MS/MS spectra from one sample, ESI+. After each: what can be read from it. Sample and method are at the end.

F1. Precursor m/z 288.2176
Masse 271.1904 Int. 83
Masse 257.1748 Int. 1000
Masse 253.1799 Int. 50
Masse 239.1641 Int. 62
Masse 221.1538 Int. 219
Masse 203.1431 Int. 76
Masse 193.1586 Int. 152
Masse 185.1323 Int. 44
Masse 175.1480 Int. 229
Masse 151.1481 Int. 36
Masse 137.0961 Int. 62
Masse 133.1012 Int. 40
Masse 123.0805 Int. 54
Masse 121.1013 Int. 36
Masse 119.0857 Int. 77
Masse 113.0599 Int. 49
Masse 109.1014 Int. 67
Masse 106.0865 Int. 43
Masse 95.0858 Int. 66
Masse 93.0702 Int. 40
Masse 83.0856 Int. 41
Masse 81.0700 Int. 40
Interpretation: The ion is C15H30NO4+. Confidence 1.00. tR 537 s.
Assigned peaks: 81.0700 C6H9+ | 83.0856 C6H11+ | 95.0858 C7H11+ | 109.1014 C8H13+ | 113.0599 C6H9O2+ | 119.0857 C9H11+ | 133.1012 C10H13+ | 175.1480 C13H19+ | 185.1323 C14H17+ | 193.1586 C13H21O+ (C2H9NO3 lost) | 203.1431 C14H19O+ (CH11NO3 lost) | 221.1538 C14H21O2+ (CH9NO2 lost) | 239.1641 C14H23O3+ (CH7NO lost) | 253.1799 C15H25O3+ (H2O + NH3 lost) | 257.1748 C14H25O4+ (CH5N lost) | 271.1904 C15H27O4+ (NH3 lost)

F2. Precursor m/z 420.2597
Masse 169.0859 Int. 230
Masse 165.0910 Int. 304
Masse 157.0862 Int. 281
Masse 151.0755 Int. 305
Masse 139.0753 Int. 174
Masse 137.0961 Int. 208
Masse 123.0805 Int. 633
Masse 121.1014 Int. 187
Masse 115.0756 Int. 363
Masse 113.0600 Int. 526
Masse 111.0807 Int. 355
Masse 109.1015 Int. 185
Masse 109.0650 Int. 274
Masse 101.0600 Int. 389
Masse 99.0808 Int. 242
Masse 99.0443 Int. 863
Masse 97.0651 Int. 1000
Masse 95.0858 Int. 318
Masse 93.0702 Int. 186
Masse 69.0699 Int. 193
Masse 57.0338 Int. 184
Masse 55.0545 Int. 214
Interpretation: Likely formula C20H34O8 ([M+NH4]+, ion C20H38NO8+). Confidence 0.92. tR 537 s.
Assigned peaks: 55.0545 C4H7+ | 57.0338 C3H5O+ | 69.0699 C5H9+ | 93.0702 C7H9+ | 95.0858 C7H11+ | 97.0651 C6H9O+ | 99.0443 C5H7O2+ | 99.0808 C6H11O+ | 101.0600 C5H9O2+ | 109.0650 C7H9O+ | 109.1015 C8H13+ | 111.0807 C7H11O+ | 113.0600 C6H9O2+ | 115.0756 C6H11O2+ | 139.0753 C8H11O2+ | 151.0755 C9H11O2+ | 157.0862 C8H13O3+ | 165.0910 C10H13O2+ | 169.0859 C9H13O3+

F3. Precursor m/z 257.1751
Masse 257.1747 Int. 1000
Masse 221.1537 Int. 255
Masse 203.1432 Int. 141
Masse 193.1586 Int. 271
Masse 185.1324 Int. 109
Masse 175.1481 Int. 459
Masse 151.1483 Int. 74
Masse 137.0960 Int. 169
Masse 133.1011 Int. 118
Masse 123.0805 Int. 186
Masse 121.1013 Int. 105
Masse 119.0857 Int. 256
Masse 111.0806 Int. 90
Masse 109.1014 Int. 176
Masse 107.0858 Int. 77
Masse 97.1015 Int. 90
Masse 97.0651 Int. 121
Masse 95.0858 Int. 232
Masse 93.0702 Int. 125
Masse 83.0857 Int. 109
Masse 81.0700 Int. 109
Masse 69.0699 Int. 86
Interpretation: The ion is C14H25O4+. Confidence 1.00. tR 538 s.
Assigned peaks: 69.0699 C5H9+ | 81.0700 C6H9+ | 83.0857 C6H11+ | 93.0702 C7H9+ | 95.0858 C7H11+ | 97.0651 C6H9O+ | 97.1015 C7H13+ | 107.0858 C8H11+ | 109.1014 C8H13+ | 111.0806 C7H11O+ | 119.0857 C9H11+ | 133.1011 C10H13+ | 151.1483 C11H19+ | 175.1481 C13H19+ (CH6O4 lost) | 185.1324 C14H17+ (H8O4 lost) | 193.1586 C13H21O+ (CH2O2 + H2O lost) | 203.1432 C14H19O+ (3 H2O lost) | 221.1537 C14H21O2+ (2 H2O lost) | 257.1747 C14H25O4+ (precursor)

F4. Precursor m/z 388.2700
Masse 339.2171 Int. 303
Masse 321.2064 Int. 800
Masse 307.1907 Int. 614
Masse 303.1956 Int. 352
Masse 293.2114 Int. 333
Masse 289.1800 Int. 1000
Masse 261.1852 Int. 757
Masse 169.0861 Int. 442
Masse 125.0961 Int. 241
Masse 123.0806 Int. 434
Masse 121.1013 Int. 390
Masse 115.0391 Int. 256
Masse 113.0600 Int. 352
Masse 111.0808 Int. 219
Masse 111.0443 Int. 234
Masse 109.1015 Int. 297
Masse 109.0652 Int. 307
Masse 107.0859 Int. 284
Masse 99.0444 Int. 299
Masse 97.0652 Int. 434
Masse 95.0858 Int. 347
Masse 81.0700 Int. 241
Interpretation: Likely formula C20H34O6 ([M+NH4]+, ion C20H38NO6+). Confidence 0.96. tR 540 s.
Assigned peaks: 81.0700 C6H9+ | 95.0858 C7H11+ | 97.0652 C6H9O+ | 99.0444 C5H7O2+ | 107.0859 C8H11+ | 109.0652 C7H9O+ | 109.1015 C8H13+ | 111.0443 C6H7O2+ | 111.0808 C7H11O+ | 113.0600 C6H9O2+ | 115.0391 C5H7O3+ | 125.0961 C8H13O+ | 169.0861 C9H13O3+ | 261.1852 C17H25O2+ | 289.1800 C18H25O3+ (C2H13NO3 lost) | 293.2114 C18H29O3+ (C2H9NO3 lost) | 303.1956 C19H27O3+ (CH11NO3 lost) | 307.1907 C18H27O4+ (C2H11NO2 lost) | 321.2064 C19H29O4+ (CH9NO2 lost) | 339.2171 C19H31O5+ (CH7NO lost)

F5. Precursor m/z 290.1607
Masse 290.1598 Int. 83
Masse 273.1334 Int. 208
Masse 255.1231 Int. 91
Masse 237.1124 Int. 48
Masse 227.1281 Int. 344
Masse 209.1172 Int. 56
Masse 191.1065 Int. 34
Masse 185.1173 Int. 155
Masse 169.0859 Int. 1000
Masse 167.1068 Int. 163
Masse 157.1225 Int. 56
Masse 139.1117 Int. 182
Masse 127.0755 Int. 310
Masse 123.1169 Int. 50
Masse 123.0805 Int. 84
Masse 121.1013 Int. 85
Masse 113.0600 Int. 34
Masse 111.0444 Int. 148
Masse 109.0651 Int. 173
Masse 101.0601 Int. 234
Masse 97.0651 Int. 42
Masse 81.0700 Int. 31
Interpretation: The ion is C13H24NO6+. Confidence 0.99. tR 540 s.
Assigned peaks: 97.0651 C6H9O+ | 101.0601 C5H9O2+ | 109.0651 C7H9O+ | 111.0444 C6H7O2+ | 123.1169 C9H15+ | 127.0755 C7H11O2+ | 139.1117 C9H15O+ | 157.1225 C9H17O2+ | 167.1068 C10H15O2+ | 169.0859 C9H13O3+ | 185.1173 C10H17O3+ | 209.1172 C12H17O3+ (CH7NO3 lost) | 227.1281 C12H19O4+ (CH5NO2 lost) | 237.1124 C13H17O4+ (2 H2O + NH3 lost) | 255.1231 C13H19O5+ (H2O + NH3 lost) | 273.1334 C13H21O6+ (NH3 lost) | 290.1598 C13H24NO6+ (precursor)

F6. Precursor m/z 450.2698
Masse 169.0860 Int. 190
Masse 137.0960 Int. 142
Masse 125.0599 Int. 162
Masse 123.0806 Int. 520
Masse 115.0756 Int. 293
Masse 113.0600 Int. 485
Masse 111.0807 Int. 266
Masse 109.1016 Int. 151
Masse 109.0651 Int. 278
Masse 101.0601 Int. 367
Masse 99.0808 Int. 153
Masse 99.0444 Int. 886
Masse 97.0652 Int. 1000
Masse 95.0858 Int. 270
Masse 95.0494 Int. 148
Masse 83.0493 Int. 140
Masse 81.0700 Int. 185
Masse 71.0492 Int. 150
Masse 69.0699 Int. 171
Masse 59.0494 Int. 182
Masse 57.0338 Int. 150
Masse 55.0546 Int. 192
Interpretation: Likely formula C21H36O9 ([M+NH4]+, ion C21H40NO9+). Confidence 0.97. tR 541 s.
Assigned peaks: 55.0546 C4H7+ | 57.0338 C3H5O+ | 59.0494 C3H7O+ | 69.0699 C5H9+ | 71.0492 C4H7O+ | 81.0700 C6H9+ | 83.0493 C5H7O+ | 95.0494 C6H7O+ | 95.0858 C7H11+ | 97.0652 C6H9O+ | 99.0444 C5H7O2+ | 99.0808 C6H11O+ | 101.0601 C5H9O2+ | 109.0651 C7H9O+ | 109.1016 C8H13+ | 111.0807 C7H11O+ | 113.0600 C6H9O2+ | 115.0756 C6H11O2+ | 125.0599 C7H9O2+ | 169.0860 C9H13O3+

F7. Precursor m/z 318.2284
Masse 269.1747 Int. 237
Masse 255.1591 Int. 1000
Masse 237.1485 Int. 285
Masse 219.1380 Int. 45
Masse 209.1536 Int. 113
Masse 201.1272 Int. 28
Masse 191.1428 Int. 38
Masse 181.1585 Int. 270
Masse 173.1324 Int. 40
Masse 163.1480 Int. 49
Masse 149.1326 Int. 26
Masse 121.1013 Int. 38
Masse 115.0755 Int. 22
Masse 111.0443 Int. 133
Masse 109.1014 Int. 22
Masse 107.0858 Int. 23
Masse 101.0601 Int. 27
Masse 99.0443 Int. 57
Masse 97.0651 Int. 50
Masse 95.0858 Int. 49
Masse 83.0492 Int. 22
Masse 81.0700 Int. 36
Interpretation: The ion is C16H32NO5+. Confidence 0.99. tR 541 s.
Assigned peaks: 95.0858 C7H11+ | 97.0651 C6H9O+ | 99.0443 C5H7O2+ | 111.0443 C6H7O2+ | 163.1480 C12H19+ | 173.1324 C13H17+ | 181.1585 C12H21O+ | 209.1536 C13H21O2+ | 219.1380 C14H19O2+ (C2H13NO3 lost) | 237.1485 C14H21O3+ (C2H11NO2 lost) | 255.1591 C14H23O4+ (C2H9NO lost) | 269.1747 C15H25O4+ (CH7NO lost)

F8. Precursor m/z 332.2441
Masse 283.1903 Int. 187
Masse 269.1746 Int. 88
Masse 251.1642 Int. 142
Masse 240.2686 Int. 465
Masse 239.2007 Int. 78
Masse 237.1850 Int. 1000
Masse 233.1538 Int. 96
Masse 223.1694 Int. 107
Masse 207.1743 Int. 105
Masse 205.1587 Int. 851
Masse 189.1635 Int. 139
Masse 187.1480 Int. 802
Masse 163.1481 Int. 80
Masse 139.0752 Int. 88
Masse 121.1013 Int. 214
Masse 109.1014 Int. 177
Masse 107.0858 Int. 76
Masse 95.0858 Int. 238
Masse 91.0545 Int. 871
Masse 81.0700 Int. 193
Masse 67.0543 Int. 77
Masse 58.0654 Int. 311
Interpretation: The ion is C17H34NO5+. Confidence 1.00. tR 542 s.
Assigned peaks: 67.0543 C5H7+ | 81.0700 C6H9+ | 91.0545 C7H7+ | 95.0858 C7H11+ | 107.0858 C8H11+ | 109.1014 C8H13+ | 139.0752 C8H11O2+ | 163.1481 C12H19+ | 187.1480 C14H19+ | 189.1635 C14H21+ | 205.1587 C14H21O+ | 207.1743 C14H23O+ | 223.1694 C14H23O2+ | 233.1538 C15H21O2+ (C2H13NO3 lost) | 237.1850 C15H25O2+ (C2H9NO3 lost) | 239.2007 C15H27O2+ (C2H7NO3 lost) | 251.1642 C15H23O3+ (C2H11NO2 lost) | 269.1746 C15H25O4+ (C2H9NO lost) | 283.1903 C16H27O4+ (CH7NO lost)

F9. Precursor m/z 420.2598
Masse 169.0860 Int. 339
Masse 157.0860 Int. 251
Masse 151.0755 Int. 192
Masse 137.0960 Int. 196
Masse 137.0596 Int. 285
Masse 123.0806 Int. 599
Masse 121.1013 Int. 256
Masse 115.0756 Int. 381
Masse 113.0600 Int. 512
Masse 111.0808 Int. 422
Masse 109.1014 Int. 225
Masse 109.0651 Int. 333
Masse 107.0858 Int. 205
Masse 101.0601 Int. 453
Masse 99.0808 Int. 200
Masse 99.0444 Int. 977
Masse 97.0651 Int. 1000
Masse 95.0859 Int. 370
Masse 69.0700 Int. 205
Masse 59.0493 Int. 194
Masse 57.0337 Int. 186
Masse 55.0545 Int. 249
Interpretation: Likely formula C20H34O8 ([M+NH4]+, ion C20H38NO8+). Confidence 0.93. tR 543 s.
Assigned peaks: 55.0545 C4H7+ | 57.0337 C3H5O+ | 59.0493 C3H7O+ | 69.0700 C5H9+ | 95.0859 C7H11+ | 97.0651 C6H9O+ | 99.0444 C5H7O2+ | 99.0808 C6H11O+ | 101.0601 C5H9O2+ | 107.0858 C8H11+ | 109.0651 C7H9O+ | 109.1014 C8H13+ | 111.0808 C7H11O+ | 113.0600 C6H9O2+ | 115.0756 C6H11O2+ | 137.0596 C8H9O2+ | 151.0755 C9H11O2+ | 157.0860 C8H13O3+ | 169.0860 C9H13O3+

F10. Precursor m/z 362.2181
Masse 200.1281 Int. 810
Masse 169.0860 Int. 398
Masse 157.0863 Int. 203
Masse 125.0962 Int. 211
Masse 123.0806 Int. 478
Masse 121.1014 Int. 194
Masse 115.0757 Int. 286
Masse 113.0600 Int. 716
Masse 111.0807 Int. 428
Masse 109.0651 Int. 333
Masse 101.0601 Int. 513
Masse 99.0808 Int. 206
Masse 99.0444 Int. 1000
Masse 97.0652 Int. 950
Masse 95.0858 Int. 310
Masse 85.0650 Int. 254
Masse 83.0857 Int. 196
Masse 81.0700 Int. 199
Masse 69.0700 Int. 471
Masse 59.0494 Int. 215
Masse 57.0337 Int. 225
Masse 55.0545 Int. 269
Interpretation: The ion is C17H32NO7+. Confidence 0.98. tR 544 s.
Assigned peaks: 55.0545 C4H7+ | 57.0337 C3H5O+ | 59.0494 C3H7O+ | 69.0700 C5H9+ | 81.0700 C6H9+ | 83.0857 C6H11+ | 85.0650 C5H9O+ | 95.0858 C7H11+ | 97.0652 C6H9O+ | 99.0444 C5H7O2+ | 99.0808 C6H11O+ | 101.0601 C5H9O2+ | 109.0651 C7H9O+ | 111.0807 C7H11O+ | 113.0600 C6H9O2+ | 115.0757 C6H11O2+ | 125.0962 C8H13O+ | 157.0863 C8H13O3+ | 169.0860 C9H13O3+ | 200.1281 C10H18NO3+

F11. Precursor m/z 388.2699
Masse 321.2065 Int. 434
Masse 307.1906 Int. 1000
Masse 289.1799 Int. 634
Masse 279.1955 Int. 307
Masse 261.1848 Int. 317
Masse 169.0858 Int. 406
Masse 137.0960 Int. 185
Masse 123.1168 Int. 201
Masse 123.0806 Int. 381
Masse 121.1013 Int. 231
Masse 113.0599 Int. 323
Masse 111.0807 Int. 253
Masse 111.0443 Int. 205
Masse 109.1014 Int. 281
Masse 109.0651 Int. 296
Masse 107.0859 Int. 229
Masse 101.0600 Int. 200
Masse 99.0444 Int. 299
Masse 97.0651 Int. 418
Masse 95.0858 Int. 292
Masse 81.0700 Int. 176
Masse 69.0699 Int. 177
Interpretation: Likely formula C20H34O6 ([M+NH4]+, ion C20H38NO6+). Confidence 0.99. tR 546 s.
Assigned peaks: 69.0699 C5H9+ | 81.0700 C6H9+ | 95.0858 C7H11+ | 97.0651 C6H9O+ | 99.0444 C5H7O2+ | 101.0600 C5H9O2+ | 107.0859 C8H11+ | 109.0651 C7H9O+ | 109.1014 C8H13+ | 111.0443 C6H7O2+ | 111.0807 C7H11O+ | 113.0599 C6H9O2+ | 123.1168 C9H15+ | 169.0858 C9H13O3+ | 261.1848 C17H25O2+ | 279.1955 C17H27O3+ | 289.1799 C18H25O3+ (C2H13NO3 lost) | 307.1906 C18H27O4+ (C2H11NO2 lost) | 321.2065 C19H29O4+ (CH9NO2 lost)

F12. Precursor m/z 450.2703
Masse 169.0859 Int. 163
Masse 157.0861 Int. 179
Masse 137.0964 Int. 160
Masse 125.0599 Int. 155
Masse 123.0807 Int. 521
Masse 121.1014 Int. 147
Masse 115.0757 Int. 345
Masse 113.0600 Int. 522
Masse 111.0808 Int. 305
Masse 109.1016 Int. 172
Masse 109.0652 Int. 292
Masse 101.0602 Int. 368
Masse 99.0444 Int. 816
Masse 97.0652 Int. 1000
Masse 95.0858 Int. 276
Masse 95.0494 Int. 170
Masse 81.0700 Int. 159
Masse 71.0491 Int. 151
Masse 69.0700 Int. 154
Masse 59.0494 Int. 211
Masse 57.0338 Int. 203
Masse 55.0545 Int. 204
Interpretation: Likely formula C21H36O9 ([M+NH4]+, ion C21H40NO9+). Confidence 0.97. tR 547 s.
Assigned peaks: 55.0545 C4H7+ | 57.0338 C3H5O+ | 59.0494 C3H7O+ | 69.0700 C5H9+ | 71.0491 C4H7O+ | 81.0700 C6H9+ | 95.0494 C6H7O+ | 95.0858 C7H11+ | 97.0652 C6H9O+ | 99.0444 C5H7O2+ | 101.0602 C5H9O2+ | 109.0652 C7H9O+ | 109.1016 C8H13+ | 111.0808 C7H11O+ | 113.0600 C6H9O2+ | 115.0757 C6H11O2+ | 125.0599 C7H9O2+ | 157.0861 C8H13O3+ | 169.0859 C9H13O3+

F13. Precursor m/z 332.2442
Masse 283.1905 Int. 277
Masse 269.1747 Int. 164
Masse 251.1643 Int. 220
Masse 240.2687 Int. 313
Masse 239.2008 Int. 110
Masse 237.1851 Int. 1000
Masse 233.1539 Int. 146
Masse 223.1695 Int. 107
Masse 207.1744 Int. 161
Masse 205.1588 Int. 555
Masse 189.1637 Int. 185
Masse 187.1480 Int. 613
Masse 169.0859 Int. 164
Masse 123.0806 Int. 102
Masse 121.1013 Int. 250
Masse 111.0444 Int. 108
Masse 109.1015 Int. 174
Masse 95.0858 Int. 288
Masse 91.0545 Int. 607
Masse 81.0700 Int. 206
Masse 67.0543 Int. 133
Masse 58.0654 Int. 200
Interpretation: Best ion formula, uncertain: C17H34NO5+. Confidence 0.77. tR 548 s.
Assigned peaks: 67.0543 C5H7+ | 81.0700 C6H9+ | 91.0545 C7H7+ | 95.0858 C7H11+ | 109.1015 C8H13+ | 111.0444 C6H7O2+ | 169.0859 C9H13O3+ | 187.1480 C14H19+ | 189.1637 C14H21+ | 205.1588 C14H21O+ | 207.1744 C14H23O+ | 223.1695 C14H23O2+ | 233.1539 C15H21O2+ (C2H13NO3 lost) | 237.1851 C15H25O2+ (C2H9NO3 lost) | 239.2008 C15H27O2+ (C2H7NO3 lost) | 251.1643 C15H23O3+ (C2H11NO2 lost) | 269.1747 C15H25O4+ (C2H9NO lost) | 283.1905 C16H27O4+ (CH7NO lost)

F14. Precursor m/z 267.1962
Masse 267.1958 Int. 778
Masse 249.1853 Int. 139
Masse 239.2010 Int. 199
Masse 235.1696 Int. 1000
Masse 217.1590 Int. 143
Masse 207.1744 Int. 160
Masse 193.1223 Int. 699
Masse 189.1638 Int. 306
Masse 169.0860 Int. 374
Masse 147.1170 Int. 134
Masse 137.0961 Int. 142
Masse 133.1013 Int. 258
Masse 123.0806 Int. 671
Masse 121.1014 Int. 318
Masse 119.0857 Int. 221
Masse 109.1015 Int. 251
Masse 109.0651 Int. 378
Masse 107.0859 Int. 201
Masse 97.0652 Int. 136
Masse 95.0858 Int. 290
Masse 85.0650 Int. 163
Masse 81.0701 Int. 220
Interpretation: The ion is C16H27O3+. Confidence 1.00. tR 548 s.
Assigned peaks: 81.0701 C6H9+ | 85.0650 C5H9O+ | 95.0858 C7H11+ | 97.0652 C6H9O+ | 107.0859 C8H11+ | 109.0651 C7H9O+ | 109.1015 C8H13+ | 119.0857 C9H11+ | 133.1013 C10H13+ | 147.1170 C11H15+ | 169.0860 C9H13O3+ (C7H14 lost) | 189.1638 C14H21+ (C2H6O3 lost) | 193.1223 C12H17O2+ (C4H10O lost) | 207.1744 C14H23O+ (C2H4O2 lost) | 217.1590 C15H21O+ (CH6O2 lost) | 235.1696 C15H23O2+ (CH4O lost) | 239.2010 C15H27O2+ (CO lost) | 249.1853 C16H25O2+ (H2O lost) | 267.1958 C16H27O3+ (precursor)

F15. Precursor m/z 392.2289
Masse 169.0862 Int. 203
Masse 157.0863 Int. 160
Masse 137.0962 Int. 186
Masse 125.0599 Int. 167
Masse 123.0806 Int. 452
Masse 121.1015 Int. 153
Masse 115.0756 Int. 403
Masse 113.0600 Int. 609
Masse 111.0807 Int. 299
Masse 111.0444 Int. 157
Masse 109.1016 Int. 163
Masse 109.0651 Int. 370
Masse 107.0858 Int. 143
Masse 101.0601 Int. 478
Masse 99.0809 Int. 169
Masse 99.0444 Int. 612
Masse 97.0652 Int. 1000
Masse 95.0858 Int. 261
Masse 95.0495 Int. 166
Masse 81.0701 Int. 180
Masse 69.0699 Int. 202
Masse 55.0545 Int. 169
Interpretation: Likely formula C18H30O8 ([M+NH4]+, ion C18H34NO8+). Confidence 0.96. tR 549 s.
Structure candidates for C18H30O8 [M+NH4]+, most likely first: CC(OCC1CO1)C(OCC1CO1)C(OCC1CO1)C(C)OCC1CO1, p=0.07 | C(OCC(COCC1CO1)C(COCC1CO1)COCC1CO1)C1CO1, p=0.04 | something else, p=0.89
Assigned peaks: 55.0545 C4H7+ | 69.0699 C5H9+ | 81.0701 C6H9+ | 95.0495 C6H7O+ | 95.0858 C7H11+ | 97.0652 C6H9O+ | 99.0444 C5H7O2+ | 99.0809 C6H11O+ | 101.0601 C5H9O2+ | 107.0858 C8H11+ | 109.0651 C7H9O+ | 109.1016 C8H13+ | 111.0444 C6H7O2+ | 111.0807 C7H11O+ | 113.0600 C6H9O2+ | 115.0756 C6H11O2+ | 125.0599 C7H9O2+ | 157.0863 C8H13O3+ | 169.0862 C9H13O3+

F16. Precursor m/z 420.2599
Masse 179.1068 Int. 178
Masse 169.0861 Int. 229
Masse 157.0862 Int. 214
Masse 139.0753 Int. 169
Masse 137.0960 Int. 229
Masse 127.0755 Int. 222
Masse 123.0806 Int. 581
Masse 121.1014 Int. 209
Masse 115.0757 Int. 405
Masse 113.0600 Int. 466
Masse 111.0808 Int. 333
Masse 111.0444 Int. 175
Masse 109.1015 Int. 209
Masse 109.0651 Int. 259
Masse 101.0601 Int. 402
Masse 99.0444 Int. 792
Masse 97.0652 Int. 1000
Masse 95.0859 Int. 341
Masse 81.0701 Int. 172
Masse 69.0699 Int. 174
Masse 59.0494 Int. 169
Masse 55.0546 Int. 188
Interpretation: Likely formula C20H34O8 ([M+NH4]+, ion C20H38NO8+). Confidence 0.92. tR 549 s.
Assigned peaks: 55.0546 C4H7+ | 59.0494 C3H7O+ | 69.0699 C5H9+ | 81.0701 C6H9+ | 95.0859 C7H11+ | 97.0652 C6H9O+ | 99.0444 C5H7O2+ | 101.0601 C5H9O2+ | 109.0651 C7H9O+ | 109.1015 C8H13+ | 111.0444 C6H7O2+ | 111.0808 C7H11O+ | 113.0600 C6H9O2+ | 115.0757 C6H11O2+ | 127.0755 C7H11O2+ | 139.0753 C8H11O2+ | 157.0862 C8H13O3+ | 169.0861 C9H13O3+ | 179.1068 C11H15O2+

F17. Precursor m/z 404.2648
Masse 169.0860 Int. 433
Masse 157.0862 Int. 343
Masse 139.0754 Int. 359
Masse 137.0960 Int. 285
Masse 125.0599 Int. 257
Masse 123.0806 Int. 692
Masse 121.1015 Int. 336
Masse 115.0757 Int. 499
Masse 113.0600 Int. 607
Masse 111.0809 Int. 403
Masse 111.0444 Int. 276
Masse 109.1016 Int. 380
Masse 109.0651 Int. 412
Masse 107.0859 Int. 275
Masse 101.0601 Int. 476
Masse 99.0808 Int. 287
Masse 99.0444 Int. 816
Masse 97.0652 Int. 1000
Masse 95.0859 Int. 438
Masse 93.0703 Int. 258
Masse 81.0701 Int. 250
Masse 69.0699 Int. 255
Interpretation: Likely formula C20H34O7 ([M+NH4]+, ion C20H38NO7+). Confidence 0.95. tR 550 s.
Assigned peaks: 69.0699 C5H9+ | 81.0701 C6H9+ | 93.0703 C7H9+ | 95.0859 C7H11+ | 97.0652 C6H9O+ | 99.0444 C5H7O2+ | 99.0808 C6H11O+ | 101.0601 C5H9O2+ | 107.0859 C8H11+ | 109.0651 C7H9O+ | 109.1016 C8H13+ | 111.0444 C6H7O2+ | 111.0809 C7H11O+ | 113.0600 C6H9O2+ | 115.0757 C6H11O2+ | 125.0599 C7H9O2+ | 139.0754 C8H11O2+ | 157.0862 C8H13O3+ | 169.0860 C9H13O3+

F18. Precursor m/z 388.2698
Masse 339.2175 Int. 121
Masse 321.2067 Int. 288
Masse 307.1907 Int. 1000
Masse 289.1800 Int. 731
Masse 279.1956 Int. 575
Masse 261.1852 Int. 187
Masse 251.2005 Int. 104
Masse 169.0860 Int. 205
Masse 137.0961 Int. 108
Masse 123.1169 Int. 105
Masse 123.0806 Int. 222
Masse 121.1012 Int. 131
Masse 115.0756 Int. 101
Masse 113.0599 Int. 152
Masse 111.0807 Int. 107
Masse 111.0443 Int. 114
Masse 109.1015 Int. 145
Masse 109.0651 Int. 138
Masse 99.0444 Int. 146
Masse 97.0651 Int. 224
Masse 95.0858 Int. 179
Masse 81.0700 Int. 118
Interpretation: Likely formula C20H34O6 ([M+NH4]+, ion C20H38NO6+). Confidence 0.99. tR 552 s.
Assigned peaks: 81.0700 C6H9+ | 95.0858 C7H11+ | 97.0651 C6H9O+ | 99.0444 C5H7O2+ | 109.0651 C7H9O+ | 109.1015 C8H13+ | 111.0443 C6H7O2+ | 111.0807 C7H11O+ | 113.0599 C6H9O2+ | 115.0756 C6H11O2+ | 123.1169 C9H15+ | 169.0860 C9H13O3+ | 251.2005 C16H27O2+ | 261.1852 C17H25O2+ | 279.1956 C17H27O3+ | 289.1800 C18H25O3+ (C2H13NO3 lost) | 307.1907 C18H27O4+ (C2H11NO2 lost) | 321.2067 C19H29O4+ (CH9NO2 lost) | 339.2175 C19H31O5+ (CH7NO lost)

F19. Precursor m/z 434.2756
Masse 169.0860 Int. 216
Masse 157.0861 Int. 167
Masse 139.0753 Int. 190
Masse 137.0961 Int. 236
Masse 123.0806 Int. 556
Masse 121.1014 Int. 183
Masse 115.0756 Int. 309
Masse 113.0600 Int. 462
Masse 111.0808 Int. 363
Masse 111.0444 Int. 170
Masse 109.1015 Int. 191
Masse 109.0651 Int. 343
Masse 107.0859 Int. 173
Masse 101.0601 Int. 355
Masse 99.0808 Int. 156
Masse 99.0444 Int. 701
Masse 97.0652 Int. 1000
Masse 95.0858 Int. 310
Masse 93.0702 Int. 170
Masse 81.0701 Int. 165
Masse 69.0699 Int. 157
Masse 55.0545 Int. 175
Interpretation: Likely formula C21H36O8 ([M+NH4]+, ion C21H40NO8+). Confidence 0.89. tR 552 s.
Assigned peaks: 55.0545 C4H7+ | 69.0699 C5H9+ | 81.0701 C6H9+ | 93.0702 C7H9+ | 95.0858 C7H11+ | 97.0652 C6H9O+ | 99.0444 C5H7O2+ | 99.0808 C6H11O+ | 101.0601 C5H9O2+ | 107.0859 C8H11+ | 109.0651 C7H9O+ | 109.1015 C8H13+ | 111.0444 C6H7O2+ | 111.0808 C7H11O+ | 113.0600 C6H9O2+ | 115.0756 C6H11O2+ | 139.0753 C8H11O2+ | 157.0861 C8H13O3+ | 169.0860 C9H13O3+

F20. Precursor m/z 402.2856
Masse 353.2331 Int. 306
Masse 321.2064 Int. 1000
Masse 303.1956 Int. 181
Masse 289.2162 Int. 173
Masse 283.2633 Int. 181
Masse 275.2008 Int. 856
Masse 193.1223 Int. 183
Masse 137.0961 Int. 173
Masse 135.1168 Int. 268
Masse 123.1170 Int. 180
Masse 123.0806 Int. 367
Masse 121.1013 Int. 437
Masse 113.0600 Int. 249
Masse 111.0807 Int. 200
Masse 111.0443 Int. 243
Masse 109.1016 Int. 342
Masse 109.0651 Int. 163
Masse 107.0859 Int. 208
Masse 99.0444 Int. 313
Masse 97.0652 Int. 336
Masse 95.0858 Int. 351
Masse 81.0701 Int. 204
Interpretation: Likely formula C21H36O6 ([M+NH4]+, ion C21H40NO6+). Confidence 0.94. tR 552 s.
Assigned peaks: 81.0701 C6H9+ | 95.0858 C7H11+ | 97.0652 C6H9O+ | 99.0444 C5H7O2+ | 107.0859 C8H11+ | 109.0651 C7H9O+ | 109.1016 C8H13+ | 111.0443 C6H7O2+ | 111.0807 C7H11O+ | 113.0600 C6H9O2+ | 123.1170 C9H15+ | 135.1168 C10H15+ | 193.1223 C12H17O2+ | 275.2008 C18H27O2+ | 283.2633 C18H35O2+ | 289.2162 C19H29O2+ | 303.1956 C19H27O3+ (C2H13NO3 lost) | 321.2064 C19H29O4+ (C2H11NO2 lost) | 353.2331 C20H33O5+ (CH7NO lost)

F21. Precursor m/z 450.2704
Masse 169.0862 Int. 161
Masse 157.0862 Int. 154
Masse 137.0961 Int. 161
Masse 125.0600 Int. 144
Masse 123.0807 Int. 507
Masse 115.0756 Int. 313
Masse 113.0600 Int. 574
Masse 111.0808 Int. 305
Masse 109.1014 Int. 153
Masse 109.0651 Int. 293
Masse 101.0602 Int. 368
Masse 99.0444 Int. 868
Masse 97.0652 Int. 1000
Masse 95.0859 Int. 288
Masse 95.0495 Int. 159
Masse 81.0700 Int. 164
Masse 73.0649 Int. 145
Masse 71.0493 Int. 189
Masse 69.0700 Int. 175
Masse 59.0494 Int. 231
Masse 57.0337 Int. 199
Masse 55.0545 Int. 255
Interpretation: Likely formula C21H36O9 ([M+NH4]+, ion C21H40NO9+). Confidence 0.97. tR 553 s.
Assigned peaks: 55.0545 C4H7+ | 57.0337 C3H5O+ | 59.0494 C3H7O+ | 69.0700 C5H9+ | 71.0493 C4H7O+ | 73.0649 C4H9O+ | 81.0700 C6H9+ | 95.0495 C6H7O+ | 95.0859 C7H11+ | 97.0652 C6H9O+ | 99.0444 C5H7O2+ | 101.0602 C5H9O2+ | 109.0651 C7H9O+ | 109.1014 C8H13+ | 111.0808 C7H11O+ | 113.0600 C6H9O2+ | 115.0756 C6H11O2+ | 125.0600 C7H9O2+ | 157.0862 C8H13O3+ | 169.0862 C9H13O3+

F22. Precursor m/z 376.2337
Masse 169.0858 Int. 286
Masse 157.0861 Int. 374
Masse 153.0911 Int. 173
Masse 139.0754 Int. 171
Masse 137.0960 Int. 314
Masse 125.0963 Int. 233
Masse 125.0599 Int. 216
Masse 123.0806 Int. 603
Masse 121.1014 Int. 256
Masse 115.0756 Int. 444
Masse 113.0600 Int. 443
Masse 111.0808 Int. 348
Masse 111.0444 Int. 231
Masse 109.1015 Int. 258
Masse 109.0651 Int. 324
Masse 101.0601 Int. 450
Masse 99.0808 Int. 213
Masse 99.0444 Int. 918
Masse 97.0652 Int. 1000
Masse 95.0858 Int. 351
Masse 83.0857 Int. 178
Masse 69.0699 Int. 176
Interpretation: Likely formula C18H30O7 ([M+NH4]+, ion C18H34NO7+). Confidence 0.95. tR 553 s.
Assigned peaks: 69.0699 C5H9+ | 83.0857 C6H11+ | 95.0858 C7H11+ | 97.0652 C6H9O+ | 99.0444 C5H7O2+ | 99.0808 C6H11O+ | 101.0601 C5H9O2+ | 109.0651 C7H9O+ | 109.1015 C8H13+ | 111.0444 C6H7O2+ | 111.0808 C7H11O+ | 113.0600 C6H9O2+ | 115.0756 C6H11O2+ | 125.0599 C7H9O2+ | 125.0963 C8H13O+ | 139.0754 C8H11O2+ | 153.0911 C9H13O2+ | 157.0861 C8H13O3+ | 169.0858 C9H13O3+

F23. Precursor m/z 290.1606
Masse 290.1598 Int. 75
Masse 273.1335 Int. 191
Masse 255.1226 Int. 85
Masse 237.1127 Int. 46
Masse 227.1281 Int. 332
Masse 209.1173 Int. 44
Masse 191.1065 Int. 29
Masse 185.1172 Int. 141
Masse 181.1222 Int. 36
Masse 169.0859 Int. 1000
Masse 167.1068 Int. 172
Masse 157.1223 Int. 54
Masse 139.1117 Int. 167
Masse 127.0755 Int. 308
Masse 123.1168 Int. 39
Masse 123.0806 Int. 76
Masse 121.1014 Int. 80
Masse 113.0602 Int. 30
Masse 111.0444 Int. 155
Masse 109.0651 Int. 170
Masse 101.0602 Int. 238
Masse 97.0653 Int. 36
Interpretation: The ion is C13H24NO6+. Confidence 0.99. tR 553 s.
Assigned peaks: 101.0602 C5H9O2+ | 109.0651 C7H9O+ | 111.0444 C6H7O2+ | 127.0755 C7H11O2+ | 139.1117 C9H15O+ | 157.1223 C9H17O2+ | 167.1068 C10H15O2+ | 169.0859 C9H13O3+ | 185.1172 C10H17O3+ | 209.1173 C12H17O3+ (CH7NO3 lost) | 227.1281 C12H19O4+ (CH5NO2 lost) | 237.1127 C13H17O4+ (2 H2O + NH3 lost) | 255.1226 C13H19O5+ (H2O + NH3 lost) | 273.1335 C13H21O6+ (NH3 lost) | 290.1598 C13H24NO6+ (precursor)

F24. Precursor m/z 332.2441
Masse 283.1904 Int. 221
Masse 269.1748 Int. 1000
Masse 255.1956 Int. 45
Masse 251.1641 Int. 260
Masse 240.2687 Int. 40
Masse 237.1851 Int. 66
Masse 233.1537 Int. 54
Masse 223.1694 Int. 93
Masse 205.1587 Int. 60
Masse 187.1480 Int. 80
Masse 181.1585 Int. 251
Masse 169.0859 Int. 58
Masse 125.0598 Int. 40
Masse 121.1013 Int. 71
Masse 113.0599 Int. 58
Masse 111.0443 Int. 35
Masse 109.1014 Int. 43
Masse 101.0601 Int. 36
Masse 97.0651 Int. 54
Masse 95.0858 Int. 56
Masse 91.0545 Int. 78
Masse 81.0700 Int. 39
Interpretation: The ion is C17H34NO5+. Confidence 1.00. tR 554 s.
Assigned peaks: 91.0545 C7H7+ | 95.0858 C7H11+ | 97.0651 C6H9O+ | 109.1014 C8H13+ | 113.0599 C6H9O2+ | 125.0598 C7H9O2+ | 169.0859 C9H13O3+ | 181.1585 C12H21O+ | 187.1480 C14H19+ | 205.1587 C14H21O+ | 223.1694 C14H23O2+ | 233.1537 C15H21O2+ (C2H13NO3 lost) | 237.1851 C15H25O2+ (C2H9NO3 lost) | 251.1641 C15H23O3+ (C2H11NO2 lost) | 255.1956 C15H27O3+ (C2H7NO2 lost) | 269.1748 C15H25O4+ (C2H9NO lost) | 283.1904 C16H27O4+ (CH7NO lost)

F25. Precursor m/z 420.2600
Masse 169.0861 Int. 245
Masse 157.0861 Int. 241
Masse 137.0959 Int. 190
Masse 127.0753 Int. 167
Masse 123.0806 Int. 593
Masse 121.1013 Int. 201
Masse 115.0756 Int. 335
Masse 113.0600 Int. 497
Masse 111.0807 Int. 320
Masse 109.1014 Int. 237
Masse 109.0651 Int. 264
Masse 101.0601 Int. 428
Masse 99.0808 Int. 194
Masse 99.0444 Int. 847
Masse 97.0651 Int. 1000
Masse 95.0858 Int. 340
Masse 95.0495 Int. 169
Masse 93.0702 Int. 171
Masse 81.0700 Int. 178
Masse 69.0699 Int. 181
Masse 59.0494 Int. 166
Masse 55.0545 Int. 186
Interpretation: Likely formula C20H34O8 ([M+NH4]+, ion C20H38NO8+). Confidence 0.94. tR 555 s.
Assigned peaks: 55.0545 C4H7+ | 59.0494 C3H7O+ | 69.0699 C5H9+ | 81.0700 C6H9+ | 93.0702 C7H9+ | 95.0495 C6H7O+ | 95.0858 C7H11+ | 97.0651 C6H9O+ | 99.0444 C5H7O2+ | 99.0808 C6H11O+ | 101.0601 C5H9O2+ | 109.0651 C7H9O+ | 109.1014 C8H13+ | 111.0807 C7H11O+ | 113.0600 C6H9O2+ | 115.0756 C6H11O2+ | 127.0753 C7H11O2+ | 157.0861 C8H13O3+ | 169.0861 C9H13O3+

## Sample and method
Listed for the study as a whole: environmental samples, Synechococcus
Acquired on: Q Exactive
Method: positive mode, Q Exactive, MS2 DDA
Material: marine DOM extract only
Study: DOM LCMS Interlab Ring Trial - Lab 2
Repository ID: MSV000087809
